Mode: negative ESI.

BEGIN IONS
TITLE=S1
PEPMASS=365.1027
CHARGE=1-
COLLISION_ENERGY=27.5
293.0818 3
305.0815 3
306.0884 3
309.0404 2
320.0325 2
321.0760 3
335.0562 4 C19H11O6-
349.0717 6 C20H13O6-
350.0791 100 C20H14O6-•
351.0826 13
365.1026 95 precursor
END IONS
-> Ion C21H17O6-, likely [M-H]- of C21H18O6; structure open.

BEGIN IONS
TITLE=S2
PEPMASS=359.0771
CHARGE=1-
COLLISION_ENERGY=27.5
75.0087 6 C2H3O3-
158.0371 8
165.1282 6
169.0295 14
173.0604 7 C11H9O2-
183.1389 23
186.0321 61 C11H6O3-•
201.0554 9 C12H9O3-
214.0269 18
227.1287 17
229.0503 8 C13H9O4-
230.0217 12
242.0219 11
257.0453 43 C14H9O5-
329.0301 51 C16H9O8-
344.0533 100 C17H12O8-•
345.0569 11
359.0769 83 precursor
END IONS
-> Ion C18H15O8-, likely [M-H]- of C18H16O8; structure open.
Candidates for C18H16O8 [M-H]-, with the chance of each: Sudachitin, COc1cc(-c2cc(=O)c3c(O)c(OC)c(O)c(OC)c3o2)ccc1O: 5%; Acerosin, COc1ccc(-c2cc(=O)c3c(O)c(OC)c(O)c(OC)c3o2)cc1O: 3%; Thymonin, COc1cc(-c2cc(=O)c3c(O)c(O)c(OC)c(OC)c3o2)ccc1O: 3%; something else: 89%

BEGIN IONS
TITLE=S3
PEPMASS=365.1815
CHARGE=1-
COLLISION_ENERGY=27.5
57.0345 3 C3H5O-
59.0138 49 C2H3O2-
71.0138 16 C3H3O2-
73.0294 7 C3H5O2-
83.0138 5 C4H3O2-
85.0295 10 C4H5O2-
87.0088 7 C3H3O3-
89.0244 5 C3H5O3-
99.0085 2 C4H3O3-
101.0243 17 C4H5O3-
101.0608 4 C5H9O2-
113.0245 8 C5H5O3-
147.0448 3 C9H7O2-
185.1182 3 C10H17O3-
187.0402 3 C11H7O3-
203.1292 7 C10H19O4-
347.1706 14 C16H27O8-
365.1814 100 precursor
END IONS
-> Ion formula C16H29O9-; adduct and structure open.

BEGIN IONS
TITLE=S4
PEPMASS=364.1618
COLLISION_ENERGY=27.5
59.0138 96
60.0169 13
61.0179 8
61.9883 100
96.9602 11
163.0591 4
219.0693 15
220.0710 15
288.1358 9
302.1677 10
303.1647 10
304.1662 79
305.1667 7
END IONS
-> Not annotated.

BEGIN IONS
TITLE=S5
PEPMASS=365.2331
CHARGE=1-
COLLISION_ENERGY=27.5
59.0139 4
70.0874 2
96.9600 3
121.1023 11 C9H13-
125.0971 7 C8H13O-
185.1182 11 C10H17O3-
197.1182 3
291.1964 100 C18H27O3-
292.2000 11
365.2353 4 precursor
END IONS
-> Ion formula C21H33O5-; adduct and structure open.

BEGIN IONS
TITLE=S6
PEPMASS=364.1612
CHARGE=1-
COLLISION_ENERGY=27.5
59.0138 9 C2H3O2-
71.0138 21 C3H3O2-
73.0295 3 C3H5O2-
85.0658 18 C5H9O-
88.0404 7 C3H6NO2-
89.0244 5 C3H5O3-
99.0087 3 C4H3O3-
101.0248 1
113.0608 3 C6H9O2-
130.0874 2
160.0979 56 C7H14NO3-
161.1019 2
247.1187 2
292.1402 7 C12H22NO7-
364.1611 100 precursor
END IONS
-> Ion formula probably C15H26NO9-.

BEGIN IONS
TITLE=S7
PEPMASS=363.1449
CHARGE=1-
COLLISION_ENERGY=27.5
59.0138 3
69.0345 74 C4H5O-
85.0294 4 C4H5O2-
113.0244 100 C5H5O3-
117.0347 5 C8H5O-
128.0117 3
145.0295 16 C9H5O2-
146.0372 18 C9H6O2-•
147.0452 19 C9H7O2-
162.0324 6
189.0188 5
190.0270 10
191.0344 5 C10H7O4-
215.1068 3
221.0449 7
222.0532 7
243.1021 5
301.1428 4
END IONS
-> Ion C19H23O7-, likely [M-H]- of C19H24O7; structure open.

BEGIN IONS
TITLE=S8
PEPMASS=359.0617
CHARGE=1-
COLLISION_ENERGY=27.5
57.0343 3
59.0138 3
61.9882 5
65.0031 2
68.9980 3
83.0138 16 C4H3O2-
107.0134 3
109.0294 8 C6H5O2-
125.0244 44 C6H5O3-
149.0242 3
151.0036 17
153.0192 100 C7H5O4-
154.0226 5
177.0195 3
178.9986 4
197.0451 4 C9H9O5-
315.0713 9
359.0611 13 precursor
END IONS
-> Ion C14H15O11-, likely [M-H]- of C14H16O11; structure open.
Candidates for C14H16O11 [M-H]-, with the chance of each: O=C(O)C(=O)c1c(O)cc(OC2OC(CO)C(O)C(O)C2O)cc1O (in silico): 9%; O=C(O)C(=O)c1c(O)cc(O)cc1OC1OC(CO)C(O)C(O)C1O (in silico): 4%; something else: 87%

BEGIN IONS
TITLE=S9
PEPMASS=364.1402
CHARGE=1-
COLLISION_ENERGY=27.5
59.0137 100 C2H3O2-
71.0138 45 C3H3O2-
73.0294 26 C3H5O2-
83.0139 9 C4H3O2-
85.0295 14 C4H5O2-
87.0087 22 C3H3O3-
89.0244 28 C3H5O3-
93.0347 5 C6H5O-
101.0244 34 C4H5O3-
113.0244 28 C5H5O3-
119.0349 12 C4H7O4-
145.0296 7 C9H5O2-
160.0766 6 C10H10NO-
161.0458 6 C6H9O5-
173.0453 7 C7H9O5-
304.1188 23 C16H18NO5-
322.1292 33 C16H20NO6-
350.0422 7
END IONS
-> Ion formula C18H22NO7-; adduct and structure open.

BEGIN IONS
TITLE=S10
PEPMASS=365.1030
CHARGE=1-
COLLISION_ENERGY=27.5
59.0136 4 C2H3O2-
96.9601 2
190.9987 2
192.0063 3
239.0346 5
260.0689 2
294.0882 2
305.0807 2
306.0898 3
309.0398 3
320.0324 3
321.0767 2
335.0558 5 C19H11O6-
349.0710 4
350.0792 99 C20H14O6-•
351.0827 15
365.1028 100 precursor
END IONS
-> Ion C21H17O6-, likely [M-H]- of C21H18O6; structure open.

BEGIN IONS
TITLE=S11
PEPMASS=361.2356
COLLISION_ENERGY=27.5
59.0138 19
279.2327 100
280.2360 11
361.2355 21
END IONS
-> No annotation.

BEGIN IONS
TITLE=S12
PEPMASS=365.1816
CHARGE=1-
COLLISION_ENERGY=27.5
55.0187 2 C3H3O-
59.0138 37 C2H3O2-
71.0138 16 C3H3O2-
73.0294 6 C3H5O2-
83.0138 5 C4H3O2-
85.0295 9 C4H5O2-
87.0087 8 C3H3O3-
89.0244 4 C3H5O3-
101.0244 15 C4H5O3-
101.0608 4
113.0245 6 C5H5O3-
161.0459 3 C6H9O5-
185.1183 4 C10H17O3-
187.0402 2
188.0481 2
203.1286 6 C10H19O4-
347.1704 13
365.1813 100 precursor
END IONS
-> Level 3: related to the [M-H]- ion of 2-(6-hydroxy-2,6-dimethylocta-2,7-dienoxy)-6-(hydroxymethyl)oxane-3,4,5-triol, C=CC(C)(O)CCC=C(C)COC1OC(CO)C(O)C(O)C1O, with +H2O2 (+34.0055 Da). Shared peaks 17, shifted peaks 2. So [M-H]- of C16H30O9. Treat the relationship as a lead only.

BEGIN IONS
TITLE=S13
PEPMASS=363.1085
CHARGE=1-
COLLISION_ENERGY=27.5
69.9165 6
172.0532 15 C11H8O2-•
185.0607 29 C12H9O2-
186.0686 14 C12H10O2-•
187.0756 12
196.0529 18 C13H8O2-•
199.0403 7 C12H7O3-
199.0765 26 C13H11O2-
200.0839 15 C13H12O2-•
201.0926 7 C13H13O2-
209.0604 9 C14H9O2-
213.0559 14 C13H9O3-
214.0635 39 C13H10O3-•
215.1077 9 C14H15O2-
223.0765 15 C15H11O2-
225.0920 46 C15H13O2-
243.1024 100 C15H15O3-
244.1056 8
END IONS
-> Ion C18H19O8-, likely [M-H]- of C18H20O8; structure open.

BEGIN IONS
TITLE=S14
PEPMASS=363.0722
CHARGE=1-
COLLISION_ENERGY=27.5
59.0138 13 C2H3O2-
87.0087 40 C3H3O3-
110.0010 18
165.9906 60
168.0065 25 C7H4O5-•
181.0144 29 C8H5O5-
185.0605 20 C12H9O2-
196.0528 19 C13H8O2-•
199.0763 16 C13H11O2-
209.0090 37 C9H5O6-
213.0553 15 C13H9O3-
214.0633 34 C13H10O3-•
225.0919 49
243.1023 100
271.0238 14
298.0111 14
345.0611 17 C17H13O8-
363.0720 83 precursor
END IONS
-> Ion formula C17H15O9-; adduct and structure open.

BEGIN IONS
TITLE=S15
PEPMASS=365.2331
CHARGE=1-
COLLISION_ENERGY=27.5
59.0138 5 C2H3O2-
70.0902 3
96.9600 3
111.0814 5 C7H11O-
121.1027 5 C9H13-
125.0973 4
185.1180 6 C10H17O3-
195.1388 4 C12H19O2-
291.1964 100 C18H27O3-
292.1995 13
365.2356 2 precursor
END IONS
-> Ion formula C21H33O5-; adduct and structure open.

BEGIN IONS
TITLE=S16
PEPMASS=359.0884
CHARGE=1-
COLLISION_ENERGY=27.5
147.0326 42 C8H5NO2-•
148.0407 8 C8H6NO2-
187.0874 7 C11H11N2O-
212.0722 7 C13H10NO2-
227.0460 22 C12H7N2O3-
228.0521 4
242.0692 5 C13H10N2O3-•
243.0773 47 C13H11N2O3-
243.1128 4
244.0804 4
255.0773 15 C14H11N2O3-
269.0918 4
271.1087 10 C15H15N2O3-
287.0684 4 C14H11N2O5-
297.0882 6 C16H13N2O4-
315.0979 10
317.1957 6
359.0880 100 precursor
END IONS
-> Ion C17H15N2O7-, likely [M-H]- of C17H16N2O7; structure open.

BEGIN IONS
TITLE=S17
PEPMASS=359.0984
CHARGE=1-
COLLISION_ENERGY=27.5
59.0137 16 C2H3O2-
61.9882 2
71.0137 3
85.0294 2
95.0138 3
123.0088 38
137.0607 7 C8H9O2-
138.0322 49 C7H6O3-•
139.0355 2
153.0557 18 C8H9O3-
161.0820 8 C7H13O4-
166.9985 11
173.0456 2
182.0220 37 C8H6O5-•
183.0254 2
197.0454 100 C9H9O5-
198.0489 6
359.0952 3 precursor
END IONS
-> Ion C15H19O10-, likely [M-H]- of C15H20O10; structure open. Likely class: Tannins.

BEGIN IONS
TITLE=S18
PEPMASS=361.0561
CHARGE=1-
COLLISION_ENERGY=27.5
59.0138 10 C2H3O2-
91.0552 12 C7H7-
95.0502 7 C6H7O-
103.0553 8 C8H7-
105.0346 17 C7H5O-
119.0502 18 C8H7O-
121.0295 8 C7H5O2-
123.0089 13
124.0165 6
125.0246 15 C6H5O3-
147.0451 100 C9H7O2-
149.0607 18 C9H9O2-
191.0348 30 C10H7O4-
193.0502 11 C10H9O4-
235.0249 8 C11H7O6-
285.0775 11
317.0663 13 C16H13O7-
361.0560 25 precursor
END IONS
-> Ion C17H13O9-, likely [M-H]- of C17H14O9; structure open.

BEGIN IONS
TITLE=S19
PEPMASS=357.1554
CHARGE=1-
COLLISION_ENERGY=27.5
59.0136 2
93.0345 3
111.0453 5 C6H7O2-
121.1024 5 C9H13-
155.0354 6 C7H7O4-
173.0456 10 C7H9O5-
183.1025 100 C10H15O3-
184.1057 7
229.0897 2
357.1552 33 precursor
END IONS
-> Ion formula probably C17H25O8-.

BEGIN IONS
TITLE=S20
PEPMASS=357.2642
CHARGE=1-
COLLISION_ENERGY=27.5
59.0138 2 C2H3O2-
71.0139 1 C3H3O2-
83.0139 2 C4H3O2-
83.0501 1 C5H7O-
93.0708 4 C7H9-
94.0915 1
121.0295 4 C7H5O2-
135.0448 1 C8H7O2-
215.0704 1
227.1651 16 C13H23O3-
228.1685 1
260.1058 1
293.2125 1 C18H29O3-
297.2432 2 C18H33O3-
327.2540 17 C19H35O4-
328.2576 1
339.2540 2 C20H35O4-
357.2643 100 precursor
END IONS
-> Ion formula C20H37O5-; adduct and structure open.

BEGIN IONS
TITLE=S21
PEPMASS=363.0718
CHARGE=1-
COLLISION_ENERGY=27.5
164.9829 6
171.1023 7
187.0398 8 C11H7O3-
191.0352 11 C10H7O4-
203.0349 10 C11H7O4-
215.0345 11 C12H7O4-
231.0295 20 C12H7O5-
241.0134 7
258.0170 7
259.0243 49 C13H7O6-
287.0195 69
288.0229 6
301.0353 12 C15H9O7-
302.0428 97 C15H10O7-•
303.0465 10
317.0661 100 C16H13O7-
318.0695 11
327.2171 55
END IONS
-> Ion formula C17H15O9-; adduct and structure open.

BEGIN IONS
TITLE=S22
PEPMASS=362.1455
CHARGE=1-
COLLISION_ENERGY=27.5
59.0138 100 C2H3O2-
71.0138 2
119.0503 2
140.0717 80 C7H10NO2-
141.0753 2
163.0396 4
302.1237 2
END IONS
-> Ion formula C15H24NO9-; adduct and structure open.

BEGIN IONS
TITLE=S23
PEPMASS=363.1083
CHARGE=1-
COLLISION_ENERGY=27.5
59.0138 99 C2H3O2-
71.0138 15 C3H3O2-
161.0241 22 C9H5O3-
172.0529 16 C11H8O2-•
185.0606 33 C12H9O2-
186.0684 19 C12H10O2-•
187.0759 14 C12H11O2-
190.0271 15 C10H6O4-•
196.0525 19 C13H8O2-•
199.0763 26 C13H11O2-
200.0838 18 C13H12O2-•
214.0634 36 C13H10O3-•
223.0764 19 C15H11O2-
225.0918 38 C15H13O2-
234.0168 15 C11H6O6-•
243.1023 100 C15H15O3-
331.0814 23
363.1087 38 precursor
END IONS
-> Ion C18H19O8-, likely [M-H]- of C18H20O8; structure open.

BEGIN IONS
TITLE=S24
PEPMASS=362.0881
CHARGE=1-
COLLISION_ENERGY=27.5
59.0137 7 C2H3O2-
61.9883 100
87.0087 2
96.9604 2
239.0712 8 C15H11O3-
267.0663 3
299.0925 23
300.0957 3
END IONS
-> Precursor ion composition C17H16NO8-; no structure assigned.

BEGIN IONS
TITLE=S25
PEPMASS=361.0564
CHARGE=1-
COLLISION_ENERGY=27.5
59.0138 12 C2H3O2-
105.0346 11 C7H5O-
119.0502 15 C8H7O-
121.0295 33 C7H5O2-
122.0376 20 C7H6O2-•
123.0088 16
125.0244 14 C6H5O3-
137.0244 18 C7H5O3-
147.0452 100 C9H7O2-
148.0532 12 C9H8O2-•
149.0609 20 C9H9O2-
165.0556 32 C9H9O3-
179.0714 12
191.0349 17 C10H7O4-
192.0426 14 C10H8O4-•
193.0504 11 C10H9O4-
317.0666 18 C16H13O7-
361.0567 22 precursor
END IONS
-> Ion C17H13O9-, likely [M-H]- of C17H14O9; structure open.

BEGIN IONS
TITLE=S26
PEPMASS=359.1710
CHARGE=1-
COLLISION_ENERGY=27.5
149.0455 6 C5H9O5-
165.1284 28 C11H17O-
166.1317 2
183.1389 100 C11H19O2-
184.1423 8
227.1287 83 C12H19O4-
228.1319 7
359.1708 13 precursor
END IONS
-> Ion formula C17H27O8-; adduct and structure open.

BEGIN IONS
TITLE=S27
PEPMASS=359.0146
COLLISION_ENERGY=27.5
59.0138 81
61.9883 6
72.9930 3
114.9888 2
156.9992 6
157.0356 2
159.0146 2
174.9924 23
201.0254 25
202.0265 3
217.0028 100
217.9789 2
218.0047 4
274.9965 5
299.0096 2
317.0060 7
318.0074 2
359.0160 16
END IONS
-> No confident match or formula.

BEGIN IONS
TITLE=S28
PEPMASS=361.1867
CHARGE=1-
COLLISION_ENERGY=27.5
55.0188 22 C3H3O-
59.0138 2
61.9884 2
71.0137 3
75.0087 6 C2H3O3-
85.0296 3
89.0243 2
101.0245 3
129.0194 34 C5H5O4-
147.0299 22 C5H7O5-
183.1390 15 C11H19O2-
195.1390 14 C12H19O2-
213.1496 100 C12H21O3-
214.1530 8
361.1868 26 precursor
END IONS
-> Ion formula C17H29O8-; adduct and structure open.

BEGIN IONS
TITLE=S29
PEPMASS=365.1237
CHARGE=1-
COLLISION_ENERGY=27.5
87.0087 19 C3H3O3-
101.0244 17 C4H5O3-
147.0452 30 C9H7O2-
159.0454 21 C10H7O2-
172.0532 40 C11H8O2-•
173.0607 54 C11H9O2-
186.0687 14 C12H10O2-•
187.0761 39 C12H11O2-
201.0558 25 C12H9O3-
201.0919 74 C13H13O2-
204.0789 33 C12H12O3-•
215.0712 31 C13H11O3-
216.0787 31 C13H12O3-•
227.1076 77 C15H15O2-
245.1179 77 C15H17O3-
271.0970 16
289.1079 100 C16H17O5-
365.1248 52 precursor
END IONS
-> Ion C18H21O8-, likely [M-H]- of C18H22O8; structure open.
